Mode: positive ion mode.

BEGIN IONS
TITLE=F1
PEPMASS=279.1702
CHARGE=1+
44.050 82 C2H6N+
57.033 13 C3H5O+
58.066 9 C3H8N+
69.070 19 C5H9+
86.096 100 C5H12N+
87.955 27
92.053 5
120.080 48 C8H10N+
127.025 7
131.073 7
145.006 19
173.061 7
227.254 7
251.081 21
END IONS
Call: [M+H]+ of C15H22N2O3: H-Ile-Phe, CCC(C)C(N)C(=O)NC(Cc1ccccc1)C(=O)O, or an isomer much like it. Likely class: Carboxylic acids and derivatives. (p = 0.91). RT 236 s.
Possible structures for C15H22N2O3 [M+H]+ (probability): H-Ile-Phe, CCC(C)C(N)C(=O)NC(Cc1ccccc1)C(=O)O (0.91); none of these (0.09)

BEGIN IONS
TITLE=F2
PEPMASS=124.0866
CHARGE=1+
42.033 98 C2H4N+ loss of C4H6N2
55.933 13
64.977 19
66.034 38 C4H4N+ loss of C2H6N2
68.981 29
83.060 100 C4H7N2+ loss of C2H3N
83.098 4
108.005 32
124.086 15 C6H10N3+ (precursor)
END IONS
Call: The ion is C6H10N3+. (p = 1.00). RT 232 s.

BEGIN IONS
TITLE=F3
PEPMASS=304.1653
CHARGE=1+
43.016 2
60.080 9 C3H10N+
117.101 11 C5H13N2O+
118.083 3
144.080 33 C10H10N+
145.084 7
171.092 12 C11H11N2+
188.073 7
199.086 25 C12H11N2O+
217.094 3
231.284 2
245.089 8
286.155 4 C16H20N3O2+ loss of H2O
304.164 100 C16H22N3O3+ (precursor)
END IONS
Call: The ion is C16H22N3O3+. (p = 0.99). RT 227 s.
Possible structures for C16H22N3O3 [M]+ (probability): C[N+](C)(C)CC(=O)NC(Cc1c[nH]c2ccccc12)C(=O)O (in silico) (0.22); none of these (0.78)

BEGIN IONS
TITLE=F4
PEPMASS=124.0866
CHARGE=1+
42.033 100 C2H4N+ loss of C4H6N2
55.934 30
69.033 32
END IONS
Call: Ion C6H10N3+, likely [M+H]+ of C6H9N3; structure open. (p = 0.95). RT 237 s.
Possible structures for C6H9N3 [M+H]+ (probability): 3,3'-Iminobispropanenitrile, N#CCCNCCC#N (0.18); N-ethynyl-1,4,5,6-tetrahydropyrimidin-2-amine, C#CNC1=NCCCN1 (0.05); benzene-1,3,5-triamine, Nc1cc(N)cc(N)c1 (0.04); none of these (0.73)

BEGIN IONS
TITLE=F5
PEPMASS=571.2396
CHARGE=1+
130.065 44 C9H8N+
132.080 23 C9H10N+
159.092 15 C10H11N2+
170.060 12 C11H8NO+
177.047 5
179.057 5
194.081 100 C10H12NO3+
222.077 53 C11H12NO4+
223.080 5
250.070 5 C12H12NO5+
251.099 8
END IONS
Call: The ion is C28H35N4O9+. Likely class: Carboxylic acids and derivatives. (p = 0.95). RT 246 s.

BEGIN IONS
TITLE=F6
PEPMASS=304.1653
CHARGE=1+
58.064 5 C3H8N+
60.080 9 C3H10N+
74.024 5 C2H4NO2+
130.065 5 C9H8N+
144.080 21 C10H10N+
156.081 8 C11H10N+
157.075 5 C10H9N2+
173.107 4 C11H13N2+
188.072 11
199.088 15
217.096 6 C12H13N2O2+ loss of C4H9NO
245.091 6 C13H13N2O3+ loss of C3H9N
258.161 10
304.165 100 C16H22N3O3+ (precursor)
END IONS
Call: The ion is C16H22N3O3+. (p = 0.99). RT 225 s.
Possible structures for C16H22N3O3 [M]+ (probability): C[N+](C)(C)CC(=O)NC(Cc1c[nH]c2ccccc12)C(=O)O (in silico) (0.22); none of these (0.78)

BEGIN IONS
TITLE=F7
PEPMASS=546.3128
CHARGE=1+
86.096 76 C5H12N+
159.113 24 C7H15N2O2+
187.108 68 C8H15N2O3+
199.181 11 C11H23N2O+
227.175 47 C12H23N2O2+
247.130 38 C10H19N2O5+
255.169 16 C13H23N2O3+
300.192 100 C14H26N3O4+
342.199 6
360.211 7 C16H30N3O6+
385.283 5
413.277 12
427.754 7
480.083 5
END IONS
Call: Ion C24H44N5O9+, likely [M+H]+ of C24H43N5O9; structure open. Likely class: Carboxylic acids and derivatives. (p = 0.98). RT 225 s.

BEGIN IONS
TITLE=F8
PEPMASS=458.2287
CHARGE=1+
86.095 36
136.076 99 C8H10NO+
165.053 7 C9H9O3+
244.090 5
249.160 100 C14H21N2O2+
277.154 7 C15H21N2O3+
END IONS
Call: Ion C24H32N3O6+, likely [M+H]+ of C24H31N3O6; structure open. Likely class: Polypeptides. (p = 0.99). RT 220 s.
Possible structures for C24H31N3O6 [M+H]+ (probability): Tyr-Leu-Tyr, CC(C)CC(NC(=O)C(N)Cc1ccc(O)cc1)C(=O)NC(Cc1ccc(O)cc1)C(=O)O (0.45); none of these (0.55)

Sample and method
Organism: Aspergillus section Flavi
Instrument: Agilent Quadrupole Time-of-Flight LC/MS
Sample metadata: material: agar culture plugs; time: 7 days; extract: isopropanol:ethyl acetate (1:3) with 1% formic acid; medium: Czapek yeast agar (CYA)
Project: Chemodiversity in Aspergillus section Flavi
